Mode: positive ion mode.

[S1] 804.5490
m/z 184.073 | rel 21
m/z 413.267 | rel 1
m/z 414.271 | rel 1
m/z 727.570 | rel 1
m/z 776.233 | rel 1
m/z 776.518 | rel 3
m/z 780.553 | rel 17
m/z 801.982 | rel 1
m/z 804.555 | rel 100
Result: Lipid PC 38:7 (C46H78NO8P, [M+H]+); chains and positions are not fixed. (p = 0.92). Retention time: 5.6 min.
Peak formulas, by exact mass: 184.073 C5H15NO4P+; 776.518 C44H75NO8P+ (C2H4 lost); 804.555 C46H79NO8P+ (precursor)

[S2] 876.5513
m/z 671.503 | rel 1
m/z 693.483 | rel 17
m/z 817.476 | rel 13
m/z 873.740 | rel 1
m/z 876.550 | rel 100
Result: C50H80NNaO8P+; most likely C50H80NO8P as [M+Na]+. No structure assigned. Likely class: Glycerophospholipids. (p = 0.91). Retention time: 5.8 min.
Peak formulas, by exact mass: 817.476 C47H71NaO8P+ (C3H9N lost); 876.550 C50H80NNaO8P+ (precursor)

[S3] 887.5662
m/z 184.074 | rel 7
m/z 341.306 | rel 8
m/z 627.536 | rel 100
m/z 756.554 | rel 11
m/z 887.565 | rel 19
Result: C47H84O13P+; most likely C47H83O13P as [M+H]+. No structure assigned. Likely class: Glycerophospholipids. (p = 0.91). Retention time: 5.9 min.
Peak formulas, by exact mass: 341.306 C21H41O3+; 627.536 C41H71O4+; 887.565 C47H84O13P+ (precursor)

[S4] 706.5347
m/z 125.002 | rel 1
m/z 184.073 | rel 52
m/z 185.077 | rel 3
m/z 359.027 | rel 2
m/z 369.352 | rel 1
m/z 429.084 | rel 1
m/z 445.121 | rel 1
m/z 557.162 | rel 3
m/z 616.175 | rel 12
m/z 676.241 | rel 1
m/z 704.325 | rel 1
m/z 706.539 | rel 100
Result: Fragments are those of a phosphatidylcholine. Mass fits PC 30:0, C38H76NO8P, as [M+H]+. Sum composition; the individual chains are not resolved. Retention time: 6.1 min.
Peak formulas, by exact mass: 184.073 C5H15NO4P+; 706.539 C38H77NO8P+ (precursor)

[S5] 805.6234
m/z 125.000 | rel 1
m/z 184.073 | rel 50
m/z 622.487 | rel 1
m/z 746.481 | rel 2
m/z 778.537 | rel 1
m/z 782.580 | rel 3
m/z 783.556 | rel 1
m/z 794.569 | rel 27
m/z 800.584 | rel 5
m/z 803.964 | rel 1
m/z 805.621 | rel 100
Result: C47H86N2O6P+; most likely C47H85N2O6P as [M+H]+. No structure assigned. (p = 0.91). Retention time: 6.1 min.
Peak formulas, by exact mass: 184.073 C5H15NO4P+; 805.621 C47H86N2O6P+ (precursor)

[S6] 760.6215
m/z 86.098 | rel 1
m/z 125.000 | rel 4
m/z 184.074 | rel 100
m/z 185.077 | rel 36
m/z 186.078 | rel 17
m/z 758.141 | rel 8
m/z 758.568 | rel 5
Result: Lipid: PC O-35:1 (C43H86NO7P, [M+H]+). Retention time: 6.3 min.
Peak formulas, by exact mass: 184.074 C5H15NO4P+

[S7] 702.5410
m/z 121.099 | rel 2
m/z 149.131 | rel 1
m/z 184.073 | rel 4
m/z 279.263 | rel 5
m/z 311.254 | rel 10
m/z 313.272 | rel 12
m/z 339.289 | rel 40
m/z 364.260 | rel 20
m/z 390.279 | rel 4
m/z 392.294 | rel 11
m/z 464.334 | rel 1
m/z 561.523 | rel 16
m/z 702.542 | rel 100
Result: Composition C39H77NO7P+; not identified further. Likely class: Glycerophospholipids. (p = 1.00). Retention time: 7.2 min.
Peak formulas, by exact mass: 184.073 C5H15NO4P+; 313.272 C19H37O3+; 339.289 C21H39O3+; 364.260 C18H39NO4P+; 390.279 C20H41NO4P+; 392.294 C20H43NO4P+; 561.523 C37H69O3+; 702.542 C39H77NO7P+ (precursor)

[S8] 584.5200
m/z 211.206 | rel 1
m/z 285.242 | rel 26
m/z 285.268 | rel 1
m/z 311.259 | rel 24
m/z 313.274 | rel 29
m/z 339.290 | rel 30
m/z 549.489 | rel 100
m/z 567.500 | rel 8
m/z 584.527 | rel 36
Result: C35H70NO5+; most likely C35H66O5 as [M+NH4]+. No structure assigned. Likely class: Glycerolipids. (p = 1.00). Retention time: 7.5 min.
Peak formulas, by exact mass: 285.242 C17H33O3+; 311.259 C19H35O3+; 313.274 C19H37O3+; 339.290 C21H39O3+; 549.489 C35H65O4+ (H2O + NH3 lost); 567.500 C35H67O5+ (NH3 lost); 584.527 C35H70NO5+ (precursor)

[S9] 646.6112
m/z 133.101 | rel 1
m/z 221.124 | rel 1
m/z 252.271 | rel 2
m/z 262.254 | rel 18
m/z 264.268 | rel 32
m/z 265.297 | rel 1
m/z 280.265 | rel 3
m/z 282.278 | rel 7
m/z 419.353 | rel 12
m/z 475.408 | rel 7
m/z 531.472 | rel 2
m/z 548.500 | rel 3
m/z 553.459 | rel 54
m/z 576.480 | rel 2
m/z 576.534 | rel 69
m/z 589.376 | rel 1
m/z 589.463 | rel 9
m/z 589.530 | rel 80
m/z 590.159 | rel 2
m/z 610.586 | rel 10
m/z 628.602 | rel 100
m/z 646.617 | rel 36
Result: Level 3: Cer 42:3;O2 | C42H79NO3 | [M+H]+. Sum composition; the individual chains are not resolved. Retention time: 8.2 min.
Peak formulas, by exact mass: 262.254 C18H32N+; 264.268 C18H34N+; 282.278 C18H36NO+; 419.353 C27H47O3+; 576.534 C37H70NO3+ (C5H10 lost); 628.602 C42H78NO2+ (H2O lost); 646.617 C42H80NO3+ (precursor)

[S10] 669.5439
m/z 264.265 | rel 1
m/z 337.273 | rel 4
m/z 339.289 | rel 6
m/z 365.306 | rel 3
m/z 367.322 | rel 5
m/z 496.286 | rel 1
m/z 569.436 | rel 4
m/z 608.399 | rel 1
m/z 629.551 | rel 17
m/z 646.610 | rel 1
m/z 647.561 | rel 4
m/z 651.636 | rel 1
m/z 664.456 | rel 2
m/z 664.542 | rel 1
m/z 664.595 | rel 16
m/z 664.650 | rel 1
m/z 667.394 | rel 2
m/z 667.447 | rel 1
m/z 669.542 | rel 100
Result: Tentative composition C41H74NaO5+. Retention time: 8.2 min.
Peak formulas, by exact mass: 367.322 C23H43O3+; 669.542 C41H74NaO5+ (precursor)

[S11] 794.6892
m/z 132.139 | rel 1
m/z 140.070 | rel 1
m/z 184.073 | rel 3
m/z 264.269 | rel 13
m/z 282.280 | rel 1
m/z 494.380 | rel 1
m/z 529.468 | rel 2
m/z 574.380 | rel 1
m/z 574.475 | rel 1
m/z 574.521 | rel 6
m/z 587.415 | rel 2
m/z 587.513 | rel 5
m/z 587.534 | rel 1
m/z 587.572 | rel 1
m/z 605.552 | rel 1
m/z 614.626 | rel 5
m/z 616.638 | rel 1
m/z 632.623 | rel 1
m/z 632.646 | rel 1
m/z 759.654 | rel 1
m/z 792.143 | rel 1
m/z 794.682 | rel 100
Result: C48H92NO7+; most likely C48H93NO8 as [M+H-H2O]+. No structure assigned. Likely class: Sphingolipids. (p = 1.00). Retention time: 8.4 min.
Peak formulas, by exact mass: 132.139 C7H18NO+; 140.070 C7H10NO2+; 184.073 C9H12O4+•; 264.269 C18H34N+; 282.280 C18H36NO+; 574.521 C37H68NO3+; 605.552 C39H73O4+; 614.626 C42H80NO+; 616.638 C42H82NO+; 759.654 C48H87O6+ (H2O + NH3 lost); 794.682 C48H92NO7+ (precursor)

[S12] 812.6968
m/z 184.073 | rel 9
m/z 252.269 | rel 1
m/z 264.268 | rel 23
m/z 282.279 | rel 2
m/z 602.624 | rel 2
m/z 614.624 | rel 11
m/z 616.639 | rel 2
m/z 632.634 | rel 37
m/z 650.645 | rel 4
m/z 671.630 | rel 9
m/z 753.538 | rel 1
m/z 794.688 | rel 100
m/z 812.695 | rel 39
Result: Composition C48H94NO8+; not identified further. Likely class: Sphingolipids. (p = 1.00). Retention time: 8.5 min.
Peak formulas, by exact mass: 264.268 C18H34N+; 614.624 C42H80NO+; 632.634 C42H82NO2+; 650.645 C42H84NO3+; 671.630 C45H83O3+; 794.688 C48H92NO7+ (H2O lost); 812.695 C48H94NO8+ (precursor)

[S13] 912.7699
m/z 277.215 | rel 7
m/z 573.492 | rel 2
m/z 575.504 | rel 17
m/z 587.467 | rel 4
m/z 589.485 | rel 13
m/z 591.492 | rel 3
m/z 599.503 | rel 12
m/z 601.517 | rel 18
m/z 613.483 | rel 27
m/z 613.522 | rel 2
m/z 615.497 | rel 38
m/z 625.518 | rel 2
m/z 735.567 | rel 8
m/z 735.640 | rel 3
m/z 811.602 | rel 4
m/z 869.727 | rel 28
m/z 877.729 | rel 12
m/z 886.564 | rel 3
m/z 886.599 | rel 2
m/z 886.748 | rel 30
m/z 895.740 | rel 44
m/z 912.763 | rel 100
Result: Composition C57H102NO7+; not identified further. Likely class: Glycerolipids. (p = 0.93). Retention time: 9.2 min.
Peak formulas, by exact mass: 277.215 C18H29O2+; 573.492 C37H65O4+; 575.504 C37H67O4+; 587.467 C37H63O5+; 589.485 C37H65O5+; 599.503 C39H67O4+; 601.517 C39H69O4+; 613.483 C39H65O5+; 613.522 C40H69O4+; 615.497 C39H67O5+; 869.727 C55H97O7+ (C2H5N lost); 877.729 C57H97O6+ (H2O + NH3 lost); 886.748 C55H100NO7+ (C2H2 lost); 895.740 C57H99O7+ (NH3 lost); 912.763 C57H102NO7+ (precursor)

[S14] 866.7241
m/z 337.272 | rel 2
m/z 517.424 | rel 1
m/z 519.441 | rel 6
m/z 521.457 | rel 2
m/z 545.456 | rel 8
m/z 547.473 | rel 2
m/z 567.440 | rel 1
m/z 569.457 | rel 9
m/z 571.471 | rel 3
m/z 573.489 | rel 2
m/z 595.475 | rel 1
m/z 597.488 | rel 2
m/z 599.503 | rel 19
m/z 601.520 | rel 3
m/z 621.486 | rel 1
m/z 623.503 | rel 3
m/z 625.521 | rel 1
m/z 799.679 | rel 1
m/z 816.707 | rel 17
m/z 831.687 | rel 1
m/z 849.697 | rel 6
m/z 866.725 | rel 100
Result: Composition C55H96NO6+; not identified further. Likely class: Glycerolipids. (p = 0.98). Retention time: 9.8 min.
Peak formulas, by exact mass: 337.272 C21H37O3+; 517.424 C33H57O4+; 519.441 C33H59O4+; 521.457 C33H61O4+; 545.456 C35H61O4+; 547.473 C35H63O4+; 567.440 C37H59O4+; 569.457 C37H61O4+; 571.471 C37H63O4+; 573.489 C37H65O4+; 595.475 C39H63O4+; 597.488 C39H65O4+; 599.503 C39H67O4+; 601.520 C39H69O4+; 621.486 C41H65O4+; 623.503 C41H67O4+; 625.521 C41H69O4+; 799.679 C51H91O6+ (C4H5N lost); 816.707 C51H94NO6+ (C4H2 lost); 849.697 C55H93O6+ (NH3 lost); 866.725 C55H96NO6+ (precursor)

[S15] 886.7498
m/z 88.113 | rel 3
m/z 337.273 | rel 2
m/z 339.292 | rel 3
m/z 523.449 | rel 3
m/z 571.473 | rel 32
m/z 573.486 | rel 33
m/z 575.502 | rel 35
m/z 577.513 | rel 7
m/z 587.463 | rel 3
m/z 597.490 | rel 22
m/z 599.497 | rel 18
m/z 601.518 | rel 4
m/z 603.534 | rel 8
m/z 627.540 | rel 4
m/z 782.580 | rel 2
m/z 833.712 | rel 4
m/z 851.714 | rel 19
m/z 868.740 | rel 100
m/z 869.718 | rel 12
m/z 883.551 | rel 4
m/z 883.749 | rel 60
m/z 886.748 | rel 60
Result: Composition C55H100NO7+; not identified further. Likely class: Glycerolipids. (p = 0.99). Retention time: 9.8 min.
Peak formulas, by exact mass: 571.473 C37H63O4+; 573.486 C37H65O4+; 575.502 C37H67O4+; 597.490 C39H65O4+; 603.534 C39H71O4+; 627.540 C41H71O4+; 851.714 C55H95O6+ (H2O + NH3 lost); 868.740 C55H98NO6+ (H2O lost); 869.718 C55H97O7+ (NH3 lost); 886.748 C55H100NO7+ (precursor)

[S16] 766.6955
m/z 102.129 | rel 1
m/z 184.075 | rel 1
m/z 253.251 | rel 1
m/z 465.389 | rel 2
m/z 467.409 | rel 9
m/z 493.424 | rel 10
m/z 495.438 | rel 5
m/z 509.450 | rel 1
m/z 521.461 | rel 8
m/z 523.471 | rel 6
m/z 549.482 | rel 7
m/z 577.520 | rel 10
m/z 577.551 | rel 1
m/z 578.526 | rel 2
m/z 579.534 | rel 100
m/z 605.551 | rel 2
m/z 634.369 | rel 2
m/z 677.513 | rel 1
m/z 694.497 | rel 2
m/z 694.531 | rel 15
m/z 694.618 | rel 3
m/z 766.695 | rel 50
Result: C47H92NO6+; most likely C47H88O6 as [M+NH4]+. No structure assigned. (p = 0.90). Retention time: 9.9 min.
Peak formulas, by exact mass: 467.409 C29H55O4+; 493.424 C31H57O4+; 495.438 C31H59O4+; 521.461 C33H61O4+; 523.471 C33H63O4+; 577.520 C37H69O4+; 579.534 C37H71O4+; 766.695 C47H92NO6+ (precursor)

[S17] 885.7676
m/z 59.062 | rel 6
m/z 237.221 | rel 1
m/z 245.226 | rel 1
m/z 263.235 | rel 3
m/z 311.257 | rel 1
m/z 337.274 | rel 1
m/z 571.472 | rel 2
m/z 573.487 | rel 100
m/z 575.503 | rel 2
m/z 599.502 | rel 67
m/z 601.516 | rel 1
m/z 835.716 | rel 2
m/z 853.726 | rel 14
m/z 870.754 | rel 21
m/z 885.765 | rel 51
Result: Composition C55H101N2O6+; not identified further. This ion alone may not settle the call. (p = 0.92). Retention time: 10.0 min.

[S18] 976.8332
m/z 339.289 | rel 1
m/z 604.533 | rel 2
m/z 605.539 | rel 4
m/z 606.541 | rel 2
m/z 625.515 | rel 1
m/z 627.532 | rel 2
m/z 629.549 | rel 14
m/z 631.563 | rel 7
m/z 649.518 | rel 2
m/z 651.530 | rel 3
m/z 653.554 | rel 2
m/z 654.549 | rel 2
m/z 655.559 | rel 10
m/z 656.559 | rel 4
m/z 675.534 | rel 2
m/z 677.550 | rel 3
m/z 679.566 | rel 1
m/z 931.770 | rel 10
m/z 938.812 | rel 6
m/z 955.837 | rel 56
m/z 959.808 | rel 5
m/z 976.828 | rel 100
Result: Level 3: TG 60:8 | C63H106O6 | [M+NH4]+. Sum composition; the individual chains are not resolved. Retention time: 10.6 min.
Peak formulas, by exact mass: 629.549 C41H73O4+; 631.563 C41H75O4+; 649.518 C43H69O4+; 654.549 C42H72NO4+; 655.559 C42H73NO4+•; 656.559 C42H74NO4+; 677.550 C45H73O4+; 931.770 C61H103O6+ (C2H7N lost); 938.812 C60H108NO6+ (C3H2 lost); 959.808 C63H107O6+ (NH3 lost); 976.828 C63H110NO6+ (precursor)

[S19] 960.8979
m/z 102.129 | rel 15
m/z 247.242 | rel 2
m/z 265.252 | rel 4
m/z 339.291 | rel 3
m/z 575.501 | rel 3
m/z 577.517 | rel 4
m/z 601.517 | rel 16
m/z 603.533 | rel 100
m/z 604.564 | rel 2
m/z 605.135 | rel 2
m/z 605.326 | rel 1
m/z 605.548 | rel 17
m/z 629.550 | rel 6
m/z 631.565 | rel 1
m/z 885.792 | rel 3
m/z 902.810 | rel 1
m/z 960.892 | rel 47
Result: Tentative composition C61H118NO6+. Retention time: 10.7 min.
Peak formulas, by exact mass: 603.533 C39H71O4+; 605.548 C39H73O4+; 960.892 C61H118NO6+ (precursor)

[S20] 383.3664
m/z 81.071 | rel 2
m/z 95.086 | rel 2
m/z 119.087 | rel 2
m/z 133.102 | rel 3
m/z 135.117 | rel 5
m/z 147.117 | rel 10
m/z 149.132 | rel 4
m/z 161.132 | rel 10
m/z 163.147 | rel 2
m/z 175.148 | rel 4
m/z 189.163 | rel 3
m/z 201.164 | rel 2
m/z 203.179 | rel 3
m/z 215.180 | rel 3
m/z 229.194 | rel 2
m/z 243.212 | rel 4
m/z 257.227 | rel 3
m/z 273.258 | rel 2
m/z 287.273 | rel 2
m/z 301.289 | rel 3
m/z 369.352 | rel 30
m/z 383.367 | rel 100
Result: Composition C28H47+; not identified further. Likely class: Steroids and steroid derivatives. (p = 0.97). Retention time: 10.8 min.
Peak formulas, by exact mass: 95.086 C7H11+; 119.087 C9H11+; 133.102 C10H13+; 135.117 C10H15+; 147.117 C11H15+; 149.132 C11H17+; 161.132 C12H17+; 163.147 C12H19+; 175.148 C13H19+; 189.163 C14H21+; 201.164 C15H21+; 203.179 C15H23+; 215.180 C16H23+; 229.194 C17H25+; 243.212 C18H27+; 257.227 C19H29+; 273.258 C20H33+; 287.273 C21H35+ (C7H12 lost); 301.289 C22H37+ (C6H10 lost); 369.352 C27H45+ (CH2 lost); 383.367 C28H47+ (precursor)
Ranked candidates for C28H48O [M+H-H2O]+: Campesterol, CC(C)C(C)CCC(C)C1CCC2C3CC=C4CC(O)CCC4(C)C3CCC12C: 0.08; CCC(C)CCCC(C)C1CCC2C3CC=C4CC(O)CCC4(C)C3CCC12C: 0.04; none of these: 0.88

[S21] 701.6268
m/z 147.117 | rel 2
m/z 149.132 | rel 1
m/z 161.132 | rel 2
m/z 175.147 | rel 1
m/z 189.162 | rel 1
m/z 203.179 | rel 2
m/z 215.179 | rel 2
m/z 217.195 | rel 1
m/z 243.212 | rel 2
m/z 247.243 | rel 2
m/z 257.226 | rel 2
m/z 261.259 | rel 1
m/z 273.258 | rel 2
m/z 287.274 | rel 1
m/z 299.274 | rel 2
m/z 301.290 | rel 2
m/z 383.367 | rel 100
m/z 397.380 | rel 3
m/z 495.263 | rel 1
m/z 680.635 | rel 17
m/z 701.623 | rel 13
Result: C49H81O2+; most likely C49H80O2 as [M+H]+. No structure assigned. Likely class: Steroids and steroid derivatives. (p = 0.92). Retention time: 10.9 min.
Peak formulas, by exact mass: 383.367 C28H47+; 701.623 C49H81O2+ (precursor)
Ranked candidates for C49H80O2 [M+H]+: CCCCCC=CC=CC=CC=CCCCCCCCC(=O)OC1CCC2(C)C(=CCC3C2CCC2(C)C(C(C)CCC(C)C(C)C)CCC32)C1: 0.49; none of these: 0.51

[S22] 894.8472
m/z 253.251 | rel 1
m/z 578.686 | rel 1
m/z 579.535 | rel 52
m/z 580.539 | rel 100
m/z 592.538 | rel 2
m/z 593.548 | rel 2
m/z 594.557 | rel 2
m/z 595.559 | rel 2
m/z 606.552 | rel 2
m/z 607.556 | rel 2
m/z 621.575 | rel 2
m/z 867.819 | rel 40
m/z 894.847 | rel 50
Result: Tentative composition C56H112NO6+. Retention time: 11.0 min.
Peak formulas, by exact mass: 579.535 C37H71O4+; 894.847 C56H112NO6+ (precursor)

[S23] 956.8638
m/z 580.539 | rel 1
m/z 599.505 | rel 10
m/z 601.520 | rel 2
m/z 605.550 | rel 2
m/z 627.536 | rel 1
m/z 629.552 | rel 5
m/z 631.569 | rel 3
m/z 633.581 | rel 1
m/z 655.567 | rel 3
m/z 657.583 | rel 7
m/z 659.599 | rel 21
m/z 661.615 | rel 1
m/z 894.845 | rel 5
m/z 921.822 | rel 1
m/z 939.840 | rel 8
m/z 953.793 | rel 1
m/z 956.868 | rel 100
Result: Composition C61H114NO6+; not identified further. Likely class: Glycerolipids. (p = 1.00). Retention time: 11.0 min.
Peak formulas, by exact mass: 599.505 C39H67O4+; 601.520 C39H69O4+; 605.550 C39H73O4+; 629.552 C41H73O4+; 631.569 C41H75O4+; 633.581 C41H77O4+; 655.567 C43H75O4+; 657.583 C43H77O4+; 659.599 C43H79O4+; 939.840 C61H111O6+ (NH3 lost); 956.868 C61H114NO6+ (precursor)

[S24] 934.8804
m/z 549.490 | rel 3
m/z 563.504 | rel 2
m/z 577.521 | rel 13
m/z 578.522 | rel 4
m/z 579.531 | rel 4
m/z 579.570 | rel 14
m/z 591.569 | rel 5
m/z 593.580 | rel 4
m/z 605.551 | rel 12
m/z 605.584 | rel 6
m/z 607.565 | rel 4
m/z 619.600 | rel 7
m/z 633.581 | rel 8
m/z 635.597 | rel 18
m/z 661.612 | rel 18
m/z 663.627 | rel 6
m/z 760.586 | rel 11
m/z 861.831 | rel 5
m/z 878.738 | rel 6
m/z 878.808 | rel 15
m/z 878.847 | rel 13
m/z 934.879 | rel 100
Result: Lipid: TG 56:1 (C59H112O6, [M+NH4]+). Sum composition; the individual chains are not resolved. Retention time: 11.4 min.
Peak formulas, by exact mass: 549.490 C35H65O4+; 563.504 C36H67O4+; 577.521 C37H69O4+; 579.570 C38H75O3+; 591.569 C39H75O3+; 605.551 C39H73O4+; 605.584 C40H77O3+; 607.565 C39H75O4+; 619.600 C41H79O3+; 633.581 C41H77O4+; 635.597 C41H79O4+; 661.612 C43H81O4+; 663.627 C43H83O4+; 861.831 C56H109O5+ (C3H7NO lost); 934.879 C59H116NO6+ (precursor)

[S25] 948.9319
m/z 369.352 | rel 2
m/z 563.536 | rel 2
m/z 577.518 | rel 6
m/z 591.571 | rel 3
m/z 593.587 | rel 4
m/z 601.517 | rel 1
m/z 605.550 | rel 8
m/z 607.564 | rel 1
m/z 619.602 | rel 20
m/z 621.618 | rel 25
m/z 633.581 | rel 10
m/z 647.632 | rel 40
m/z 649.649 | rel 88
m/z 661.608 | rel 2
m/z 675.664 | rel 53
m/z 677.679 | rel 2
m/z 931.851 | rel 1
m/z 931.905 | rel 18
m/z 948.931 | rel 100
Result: Tentative composition C61H122NO5+. Retention time: 12.2 min.
Peak formulas, by exact mass: 593.587 C39H77O3+; 619.602 C41H79O3+; 621.618 C41H81O3+; 647.632 C43H83O3+; 649.649 C43H85O3+; 675.664 C45H87O3+; 931.905 C61H119O5+ (NH3 lost); 948.931 C61H122NO5+ (precursor)

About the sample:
Organism or sample type: Mus musculus
Study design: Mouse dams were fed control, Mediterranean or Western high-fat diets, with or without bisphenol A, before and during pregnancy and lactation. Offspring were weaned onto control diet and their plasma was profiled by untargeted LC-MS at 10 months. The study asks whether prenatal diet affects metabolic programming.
This injection: time: 10 months; treatment: maternal Western high-fat diet, no BPA; material: plasma
Dataset: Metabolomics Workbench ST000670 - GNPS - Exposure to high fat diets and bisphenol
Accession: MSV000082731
